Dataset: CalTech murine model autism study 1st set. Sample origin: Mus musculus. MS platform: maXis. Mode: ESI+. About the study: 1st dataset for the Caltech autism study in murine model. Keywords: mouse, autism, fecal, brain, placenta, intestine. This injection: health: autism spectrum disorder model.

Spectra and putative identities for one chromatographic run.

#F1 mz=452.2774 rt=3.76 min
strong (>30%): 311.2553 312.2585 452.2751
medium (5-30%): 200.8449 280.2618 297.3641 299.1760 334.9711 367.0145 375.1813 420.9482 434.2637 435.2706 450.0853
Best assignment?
Lipid: LPE 16:1 (C21H42NO7P, [M+H]+).
Annotated peaks: 280.2618: C18H34NO+; 311.2553: C19H35O3+; 434.2637: C21H41NO6P+; 452.2751: C21H43NO7P+ precursor

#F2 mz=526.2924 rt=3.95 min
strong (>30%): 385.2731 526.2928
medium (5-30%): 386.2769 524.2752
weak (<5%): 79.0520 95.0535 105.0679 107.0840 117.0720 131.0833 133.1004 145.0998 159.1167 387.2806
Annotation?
[M+H]+ of LPE 22:6, C27H44NO7P (rule-based lipid annotation).
Annotated peaks: 107.0840: C8H11+; 133.1004: C10H13+; 385.2731: C25H37O3+; 526.2928: C27H45NO7P+ precursor

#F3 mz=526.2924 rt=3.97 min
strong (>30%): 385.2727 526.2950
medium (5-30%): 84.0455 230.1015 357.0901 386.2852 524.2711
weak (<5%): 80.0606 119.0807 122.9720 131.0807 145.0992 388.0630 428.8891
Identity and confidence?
Lipid: LPE 22:6 (C27H44NO7P, [M+H]+). The chain is known only by its carbons and double bonds.
Annotated peaks: 145.0992: C11H13+; 385.2727: C25H37O3+; 526.2950: C27H45NO7P+ precursor

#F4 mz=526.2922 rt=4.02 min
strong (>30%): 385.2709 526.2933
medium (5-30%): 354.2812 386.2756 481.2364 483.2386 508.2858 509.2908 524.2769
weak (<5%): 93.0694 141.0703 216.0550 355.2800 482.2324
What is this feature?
Fragments are those of a lysophosphatidylethanolamine. Mass fits LPE 22:6, C27H44NO7P, as [M+H]+.
Annotated peaks: 93.0694: C7H9+; 355.2800: C21H39O4+; 385.2709: C25H37O3+; 526.2933: C27H45NO7P+ precursor

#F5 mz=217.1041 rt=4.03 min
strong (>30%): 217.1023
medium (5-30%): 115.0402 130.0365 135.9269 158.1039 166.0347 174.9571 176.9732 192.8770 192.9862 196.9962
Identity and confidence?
Unknown.

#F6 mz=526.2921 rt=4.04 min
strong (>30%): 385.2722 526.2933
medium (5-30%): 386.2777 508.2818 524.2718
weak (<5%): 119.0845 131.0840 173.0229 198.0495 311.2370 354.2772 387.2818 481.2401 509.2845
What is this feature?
[M+H]+ of LPE 22:6, C27H44NO7P (rule-based lipid annotation). The chain is known only by its carbons and double bonds.
Annotated peaks: 119.0845: C9H11+; 131.0840: C10H11+; 311.2370: C22H31O+; 354.2772: C24H36NO+; 385.2722: C25H37O3+; 508.2818: C27H43NO6P+; 526.2933: C27H45NO7P+ precursor

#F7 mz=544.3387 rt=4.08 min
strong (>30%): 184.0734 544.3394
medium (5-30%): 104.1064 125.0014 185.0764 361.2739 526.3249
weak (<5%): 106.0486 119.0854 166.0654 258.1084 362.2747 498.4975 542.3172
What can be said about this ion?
Lipid: LPC 20:4 (C28H50NO7P, [M+H]+).
Annotated peaks: 104.1064: C5H14NO+; 106.0486: C3H8NO3+; 119.0854: C9H11+; 184.0734: C12H10NO+; 526.3249: C28H49NO6P+; 544.3394: C28H51NO7P+ precursor

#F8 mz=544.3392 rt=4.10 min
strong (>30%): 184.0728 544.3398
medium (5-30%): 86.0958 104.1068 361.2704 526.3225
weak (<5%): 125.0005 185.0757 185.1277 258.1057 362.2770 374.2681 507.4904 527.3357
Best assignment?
[M+H]+ of LPC 20:4, C28H50NO7P (rule-based lipid annotation). The chain is known only by its carbons and double bonds.
Annotated peaks: 86.0958: C5H12N+; 104.1068: C5H14NO+; 184.0728: C5H15NO4P+; 361.2704: C23H37O3+; 526.3225: C28H49NO6P+; 544.3398: C28H51NO7P+ precursor

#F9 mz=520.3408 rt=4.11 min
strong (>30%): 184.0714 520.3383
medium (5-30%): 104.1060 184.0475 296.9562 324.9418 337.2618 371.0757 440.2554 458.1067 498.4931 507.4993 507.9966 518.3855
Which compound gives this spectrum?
Fragments are those of a lysophosphatidylcholine. Mass fits LPC 18:2, C26H50NO7P, as [M+H]+. The chain is known only by its carbons and double bonds.
Annotated peaks: 104.1060: C5H14NO+; 184.0714: C5H15NO4P+; 440.2554: C23H39NO5P+; 520.3383: C26H51NO7P+ precursor

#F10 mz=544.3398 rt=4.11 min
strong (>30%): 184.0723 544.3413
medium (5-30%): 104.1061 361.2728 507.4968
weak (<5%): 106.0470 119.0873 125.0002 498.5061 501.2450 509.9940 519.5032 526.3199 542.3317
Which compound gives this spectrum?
Fragments are those of a lysophosphatidylcholine. Mass fits LPC 20:4, C28H50NO7P, as [M+H]+.
Annotated peaks: 104.1061: C5H14NO+; 184.0723: C5H15NO4P+; 361.2728: C23H37O3+; 544.3413: C28H51NO7P+ precursor

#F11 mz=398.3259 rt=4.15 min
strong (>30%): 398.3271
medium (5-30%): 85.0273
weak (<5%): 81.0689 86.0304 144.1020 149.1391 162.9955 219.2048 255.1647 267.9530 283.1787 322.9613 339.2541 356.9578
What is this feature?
Fragments are those of a acylcarnitine. Mass fits CAR 16:1, C23H43NO4, as [M+H]+. Double-bond position and branching are not determined.
Annotated peaks: 81.0689: C6H9+; 85.0273: C4H5O2+; 144.1020: C7H14NO2+; 398.3271: C23H44NO4+ precursor

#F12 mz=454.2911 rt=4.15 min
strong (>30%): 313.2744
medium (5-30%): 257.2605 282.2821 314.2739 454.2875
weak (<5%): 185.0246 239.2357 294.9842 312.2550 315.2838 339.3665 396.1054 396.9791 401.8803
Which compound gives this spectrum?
LPE 16:0, C21H44NO7P, [M+H]+; lysophosphatidylethanolamine by its class-specific fragments. Branching and the place of the chain on the backbone are not determined.

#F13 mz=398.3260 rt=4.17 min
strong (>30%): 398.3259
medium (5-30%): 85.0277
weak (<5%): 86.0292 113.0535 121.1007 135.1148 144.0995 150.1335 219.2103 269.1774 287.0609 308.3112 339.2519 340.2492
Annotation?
Fragments are those of a acylcarnitine. Mass fits CAR 16:1, C23H43NO4, as [M+H]+.
Annotated peaks: 85.0277: C4H5O2+; 121.1007: C9H13+; 135.1148: C10H15+; 219.2103: C16H27+; 339.2519: C20H35O4+; 398.3259: C23H44NO4+ precursor

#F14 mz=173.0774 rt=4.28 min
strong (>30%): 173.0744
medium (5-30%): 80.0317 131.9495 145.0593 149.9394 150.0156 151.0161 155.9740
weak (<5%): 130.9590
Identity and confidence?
Not annotated.

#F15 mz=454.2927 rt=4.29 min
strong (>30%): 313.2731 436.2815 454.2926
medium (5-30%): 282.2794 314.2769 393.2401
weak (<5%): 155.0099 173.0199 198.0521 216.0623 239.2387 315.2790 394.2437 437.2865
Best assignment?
Fragments are those of a lysophosphatidylethanolamine. Mass fits LPE 16:0, C21H44NO7P, as [M+H]+.
Annotated peaks: 313.2731: C19H37O3+; 393.2401: C19H38O6P+; 436.2815: C21H43NO6P+; 454.2926: C21H45NO7P+ precursor

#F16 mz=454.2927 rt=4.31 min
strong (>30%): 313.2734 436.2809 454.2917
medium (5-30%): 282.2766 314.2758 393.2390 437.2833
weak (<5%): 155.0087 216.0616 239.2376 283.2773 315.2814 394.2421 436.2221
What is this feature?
Level 3: LPE 16:0 | C21H44NO7P | [M+H]+. The spectrum gives chain length, not branching or attachment site.
Annotated peaks: 282.2766: C18H36NO+; 313.2734: C19H37O3+; 393.2390: C19H38O6P+; 436.2809: C21H43NO6P+; 454.2917: C21H45NO7P+ precursor

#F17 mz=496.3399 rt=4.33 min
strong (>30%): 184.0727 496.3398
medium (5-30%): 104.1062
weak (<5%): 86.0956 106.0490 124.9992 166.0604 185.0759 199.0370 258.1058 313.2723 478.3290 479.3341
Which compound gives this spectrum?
Lipid: LPC 16:0 (C24H50NO7P, [M+H]+).
Annotated peaks: 104.1062: C5H14NO+; 124.9992: C2H6O4P+; 184.0727: C5H15NO4P+; 313.2723: C19H37O3+; 478.3290: C24H49NO6P+; 496.3398: C24H51NO7P+ precursor

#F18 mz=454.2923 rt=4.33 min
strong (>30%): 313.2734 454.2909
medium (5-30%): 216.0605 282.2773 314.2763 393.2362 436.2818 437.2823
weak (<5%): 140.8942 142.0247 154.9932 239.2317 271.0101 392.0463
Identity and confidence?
lysophosphatidylethanolamine; LPE 16:0; C21H44NO7P; [M+H]+. The spectrum gives chain length, not branching or attachment site.
Annotated peaks: 142.0247: C2H9NO4P+; 216.0605: C5H15NO6P+; 282.2773: C18H36NO+; 313.2734: C19H37O3+; 393.2362: C19H38O6P+; 436.2818: C21H43NO6P+; 454.2909: C21H45NO7P+ precursor

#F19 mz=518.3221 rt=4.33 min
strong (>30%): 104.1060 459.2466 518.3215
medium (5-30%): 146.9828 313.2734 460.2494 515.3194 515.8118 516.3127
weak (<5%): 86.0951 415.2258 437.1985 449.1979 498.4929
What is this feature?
Tentative: LPC 16:0 (C24H50NO7P, [M+Na]+).
Annotated peaks: 86.0951: C5H12N+; 104.1060: C5H14NO+; 146.9828: C4H4O4P+; 459.2466: C21H41NaO7P+; 518.3215: C24H50NNaO7P+ precursor

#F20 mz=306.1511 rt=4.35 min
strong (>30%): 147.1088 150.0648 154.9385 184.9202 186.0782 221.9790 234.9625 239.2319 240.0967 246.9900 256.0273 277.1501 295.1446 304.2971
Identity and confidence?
Unknown.

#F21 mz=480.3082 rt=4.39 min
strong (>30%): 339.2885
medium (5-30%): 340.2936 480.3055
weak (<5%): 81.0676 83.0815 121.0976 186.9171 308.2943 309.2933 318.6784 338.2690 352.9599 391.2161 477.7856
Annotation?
Level 3: LPE 18:1 | C23H46NO7P | [M+H]+. Double-bond position and branching are not determined.
Annotated peaks: 308.2943: C20H38NO+; 339.2885: C21H39O3+; 480.3055: C23H47NO7P+ precursor

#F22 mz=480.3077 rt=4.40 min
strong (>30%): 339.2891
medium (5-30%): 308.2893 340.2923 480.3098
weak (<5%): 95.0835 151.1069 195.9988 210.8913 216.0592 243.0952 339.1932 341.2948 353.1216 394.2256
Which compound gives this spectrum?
Lipid: LPE 18:1 (C23H46NO7P, [M+H]+). Double-bond position and branching are not determined.
Annotated peaks: 195.9988: C4H7NO6P+; 339.2891: C21H39O3+; 480.3098: C23H47NO7P+ precursor

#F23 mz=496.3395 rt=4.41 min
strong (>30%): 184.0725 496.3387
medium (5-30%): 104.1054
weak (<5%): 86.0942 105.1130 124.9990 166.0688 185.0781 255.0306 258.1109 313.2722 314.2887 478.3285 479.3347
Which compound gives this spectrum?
LPC 16:0, C24H50NO7P, [M+H]+; lysophosphatidylcholine by its class-specific fragments. Branching and the place of the chain on the backbone are not determined.
Annotated peaks: 104.1054: C5H14NO+; 184.0725: C5H15NO4P+; 313.2722: C19H37O3+; 478.3285: C24H49NO6P+; 496.3387: C24H51NO7P+ precursor

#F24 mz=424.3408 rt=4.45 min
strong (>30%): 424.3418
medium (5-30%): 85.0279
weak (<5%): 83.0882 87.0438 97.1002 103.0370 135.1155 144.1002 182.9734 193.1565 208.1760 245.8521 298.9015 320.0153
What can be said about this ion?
Composition C25H46NO4+; not identified further. Class: Fatty Acyls. (p = 0.98).
Annotated peaks: 85.0279: C4H5O2+; 87.0438: C4H7O2+; 97.1002: C7H13+; 103.0370: C4H7O3+; 135.1155: C10H15+; 144.1002: C7H14NO2+; 193.1565: C13H21O+; 424.3418: C25H46NO4+ precursor

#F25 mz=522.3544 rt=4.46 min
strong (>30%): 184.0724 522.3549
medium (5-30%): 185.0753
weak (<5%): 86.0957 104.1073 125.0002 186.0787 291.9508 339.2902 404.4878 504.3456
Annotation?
Composition C26H53NO7P+; not identified further. Class: Glycerophospholipids. (p = 1.00).
Annotated peaks: 184.0724: C5H15NO4P+; 522.3549: C26H53NO7P+ precursor

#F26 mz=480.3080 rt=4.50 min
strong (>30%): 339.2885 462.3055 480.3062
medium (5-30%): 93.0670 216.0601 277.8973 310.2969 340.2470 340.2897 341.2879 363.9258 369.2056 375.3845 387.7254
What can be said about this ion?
LPE 18:1, C23H46NO7P, [M+H]+; lysophosphatidylethanolamine by its class-specific fragments. The chain is known only by its carbons and double bonds.
Annotated peaks: 216.0601: C5H15NO6P+; 339.2885: C21H39O3+; 340.2470: C19H34NO4+; 480.3062: C23H47NO7P+ precursor

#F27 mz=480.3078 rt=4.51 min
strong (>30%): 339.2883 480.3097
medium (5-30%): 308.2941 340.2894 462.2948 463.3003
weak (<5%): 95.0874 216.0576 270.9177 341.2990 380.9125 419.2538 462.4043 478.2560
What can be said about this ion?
Lipid: LPE 18:1 (C23H46NO7P, [M+H]+).
Annotated peaks: 308.2941: C20H38NO+; 339.2883: C21H39O3+; 419.2538: C21H40O6P+; 462.2948: C23H45NO6P+; 480.3097: C23H47NO7P+ precursor

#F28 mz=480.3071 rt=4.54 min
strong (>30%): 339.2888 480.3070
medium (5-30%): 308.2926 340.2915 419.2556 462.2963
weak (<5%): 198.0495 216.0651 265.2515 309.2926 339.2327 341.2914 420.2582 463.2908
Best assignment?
LPE 18:1, C23H46NO7P, [M+H]+; lysophosphatidylethanolamine by its class-specific fragments.
Annotated peaks: 308.2926: C20H38NO+; 339.2888: C21H39O3+; 419.2556: C21H40O6P+; 462.2963: C23H45NO6P+; 480.3070: C23H47NO7P+ precursor

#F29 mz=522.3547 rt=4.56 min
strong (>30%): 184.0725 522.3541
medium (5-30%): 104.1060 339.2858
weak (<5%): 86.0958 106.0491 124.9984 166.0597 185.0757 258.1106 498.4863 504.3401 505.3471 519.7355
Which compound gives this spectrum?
Fragments are those of a lysophosphatidylcholine. Mass fits LPC 18:1, C26H52NO7P, as [M+H]+.
Annotated peaks: 104.1060: C5H14NO+; 124.9984: C2H6O4P+; 184.0725: C5H15NO4P+; 339.2858: C21H39O3+; 504.3401: C26H51NO6P+; 522.3541: C26H53NO7P+ precursor

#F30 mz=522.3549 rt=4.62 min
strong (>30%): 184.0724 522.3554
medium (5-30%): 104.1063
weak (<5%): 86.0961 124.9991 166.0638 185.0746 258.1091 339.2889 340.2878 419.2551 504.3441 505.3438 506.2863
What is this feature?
Lipid: LPC 18:1 (C26H52NO7P, [M+H]+).
Annotated peaks: 86.0961: C5H12N+; 104.1063: C5H14NO+; 124.9991: C2H6O4P+; 184.0724: C5H15NO4P+; 504.3441: C26H51NO6P+; 522.3554: C26H53NO7P+ precursor

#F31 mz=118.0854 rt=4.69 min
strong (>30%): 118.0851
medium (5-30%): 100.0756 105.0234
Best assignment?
Composition C5H12NO2+; not identified further. (p = 1.00).
Annotated peaks: 100.0756: C5H10NO+; 118.0851: C5H12NO2+ precursor

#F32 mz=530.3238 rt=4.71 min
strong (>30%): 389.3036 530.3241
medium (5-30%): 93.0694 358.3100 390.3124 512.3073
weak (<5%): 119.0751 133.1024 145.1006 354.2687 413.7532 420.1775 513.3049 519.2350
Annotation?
[M+H]+ of LPE 22:4, C27H48NO7P (rule-based lipid annotation).
Annotated peaks: 93.0694: C7H9+; 145.1006: C11H13+; 358.3100: C24H40NO+; 389.3036: C25H41O3+; 390.3124: C21H45NO3P+; 512.3073: C27H47NO6P+; 530.3241: C27H49NO7P+ precursor

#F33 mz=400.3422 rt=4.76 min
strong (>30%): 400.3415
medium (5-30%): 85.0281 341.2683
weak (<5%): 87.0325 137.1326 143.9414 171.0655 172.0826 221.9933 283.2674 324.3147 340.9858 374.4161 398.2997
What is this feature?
Composition C23H46NO4+; not identified further. Class: Fatty Acyls. (p = 0.99).
Annotated peaks: 85.0281: C4H5O2+; 137.1326: C10H17+; 341.2683: C20H37O4+; 400.3415: C23H46NO4+ precursor
